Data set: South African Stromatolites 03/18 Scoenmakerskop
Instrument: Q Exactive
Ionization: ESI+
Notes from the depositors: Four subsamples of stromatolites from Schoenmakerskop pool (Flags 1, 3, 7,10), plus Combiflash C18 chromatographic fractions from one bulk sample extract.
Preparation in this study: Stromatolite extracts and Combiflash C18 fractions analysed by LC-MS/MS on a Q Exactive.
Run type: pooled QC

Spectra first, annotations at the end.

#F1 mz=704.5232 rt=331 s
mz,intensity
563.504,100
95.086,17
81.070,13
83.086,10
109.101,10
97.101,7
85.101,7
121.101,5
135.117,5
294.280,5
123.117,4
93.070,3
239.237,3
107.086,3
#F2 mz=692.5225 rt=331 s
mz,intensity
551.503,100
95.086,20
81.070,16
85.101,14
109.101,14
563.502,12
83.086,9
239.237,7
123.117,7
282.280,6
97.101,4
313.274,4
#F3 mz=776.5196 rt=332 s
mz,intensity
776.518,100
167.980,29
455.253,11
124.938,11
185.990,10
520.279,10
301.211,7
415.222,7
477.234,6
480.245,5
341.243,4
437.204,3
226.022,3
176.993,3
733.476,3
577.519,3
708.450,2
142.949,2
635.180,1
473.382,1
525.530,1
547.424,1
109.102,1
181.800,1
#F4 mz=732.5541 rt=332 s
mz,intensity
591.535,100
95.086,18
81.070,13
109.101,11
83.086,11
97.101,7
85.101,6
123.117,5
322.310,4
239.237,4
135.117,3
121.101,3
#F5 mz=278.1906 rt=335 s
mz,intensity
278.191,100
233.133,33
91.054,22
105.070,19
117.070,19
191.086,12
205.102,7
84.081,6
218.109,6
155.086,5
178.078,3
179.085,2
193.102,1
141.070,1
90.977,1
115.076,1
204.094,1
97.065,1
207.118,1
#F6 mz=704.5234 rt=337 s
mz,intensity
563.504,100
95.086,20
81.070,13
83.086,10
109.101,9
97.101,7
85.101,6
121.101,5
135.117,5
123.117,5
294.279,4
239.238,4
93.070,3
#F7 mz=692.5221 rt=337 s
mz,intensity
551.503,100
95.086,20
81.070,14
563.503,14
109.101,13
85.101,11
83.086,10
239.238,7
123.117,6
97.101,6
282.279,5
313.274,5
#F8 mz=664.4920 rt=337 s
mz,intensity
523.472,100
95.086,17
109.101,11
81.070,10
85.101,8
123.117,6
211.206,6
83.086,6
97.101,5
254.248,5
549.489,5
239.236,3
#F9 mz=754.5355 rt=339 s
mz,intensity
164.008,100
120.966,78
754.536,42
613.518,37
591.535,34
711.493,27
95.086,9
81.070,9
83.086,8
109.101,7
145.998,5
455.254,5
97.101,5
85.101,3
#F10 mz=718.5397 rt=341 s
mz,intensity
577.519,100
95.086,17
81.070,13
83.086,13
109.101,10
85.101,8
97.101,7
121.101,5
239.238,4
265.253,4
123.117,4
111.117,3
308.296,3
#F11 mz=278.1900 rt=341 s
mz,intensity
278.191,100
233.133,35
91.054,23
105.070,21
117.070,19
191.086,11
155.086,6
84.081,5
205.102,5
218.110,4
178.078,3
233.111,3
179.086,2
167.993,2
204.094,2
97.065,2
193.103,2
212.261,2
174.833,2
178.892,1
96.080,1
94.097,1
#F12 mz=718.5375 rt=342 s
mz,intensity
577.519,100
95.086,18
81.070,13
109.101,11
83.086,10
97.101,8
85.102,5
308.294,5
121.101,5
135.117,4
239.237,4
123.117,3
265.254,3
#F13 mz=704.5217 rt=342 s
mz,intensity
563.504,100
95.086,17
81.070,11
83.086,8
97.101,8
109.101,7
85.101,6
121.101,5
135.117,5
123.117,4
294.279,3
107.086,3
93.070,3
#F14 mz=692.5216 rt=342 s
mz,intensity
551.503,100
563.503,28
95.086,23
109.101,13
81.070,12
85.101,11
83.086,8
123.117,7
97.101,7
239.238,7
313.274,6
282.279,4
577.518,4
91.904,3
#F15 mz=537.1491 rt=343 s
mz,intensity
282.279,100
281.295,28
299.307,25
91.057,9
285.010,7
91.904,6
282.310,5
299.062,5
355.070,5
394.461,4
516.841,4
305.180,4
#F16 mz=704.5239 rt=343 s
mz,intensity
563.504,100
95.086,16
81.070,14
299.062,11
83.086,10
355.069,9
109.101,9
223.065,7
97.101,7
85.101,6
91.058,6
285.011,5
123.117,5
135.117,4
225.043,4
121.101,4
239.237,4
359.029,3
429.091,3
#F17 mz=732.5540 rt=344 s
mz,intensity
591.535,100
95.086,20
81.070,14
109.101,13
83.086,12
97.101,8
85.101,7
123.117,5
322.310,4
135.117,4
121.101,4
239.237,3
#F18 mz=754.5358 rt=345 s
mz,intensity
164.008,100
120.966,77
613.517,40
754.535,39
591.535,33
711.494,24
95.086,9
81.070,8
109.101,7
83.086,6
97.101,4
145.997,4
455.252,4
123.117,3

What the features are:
F1 (704.5232): Lipid: PE 33:1 (C38H74NO8P, [M+H]+).
F2 (692.5225): PE 32:0, C37H74NO8P, [M+H]+; phosphatidylethanolamine by its class-specific fragments.
F3 (776.5196): Unknown.
F4 (732.5541): Lipid: PE 35:1 (C40H78NO8P, [M+H]+).
F5 (278.1906): Amitriptyline, C20H23N, [M+H]+, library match (level 2). SMILES CN(C)CCC=C1c2ccccc2CCc2ccccc21. Compound class: Benzenoids / Dibenzocycloheptenes.
F6 (704.5234): [M+H]+ of PE 33:1, C38H74NO8P (rule-based lipid annotation).
F7 (692.5221): Lipid: PE 32:0 (C37H74NO8P, [M+H]+).
F8 (664.4920): PE 30:0, C35H70NO8P, [M+H]+; phosphatidylethanolamine by its class-specific fragments.
F9 (754.5355): Likely formula C40H78NO8P ([M+Na]+, ion C40H78NNaO8P+). Class: Glycerophospholipids.
F10 (718.5397): Lipid: PE 34:1 (C39H76NO8P, [M+H]+).
F11 (278.1900): The ion is C20H24N+. Class: Dibenzocycloheptenes.
F12 (718.5375): Level 3: PE 34:1 | C39H76NO8P | [M+H]+.
F13 (704.5217): Fragments are those of a phosphatidylethanolamine. Mass fits PE 33:1, C38H74NO8P, as [M+H]+. Only the total of carbons and double bonds is known.
F14 (692.5216): Level 3: PE 32:0 | C37H74NO8P | [M+H]+.
F15 (537.1491): No confident match or formula.
F16 (704.5239): [M+H]+ of PE 33:1, C38H74NO8P (rule-based lipid annotation).
F17 (732.5540): PE 35:1, C40H78NO8P, [M+H]+; phosphatidylethanolamine by its class-specific fragments. Only the total of carbons and double bonds is known.
F18 (754.5358): Likely formula C40H78NO8P ([M+Na]+, ion C40H78NNaO8P+). Class: Glycerophospholipids.
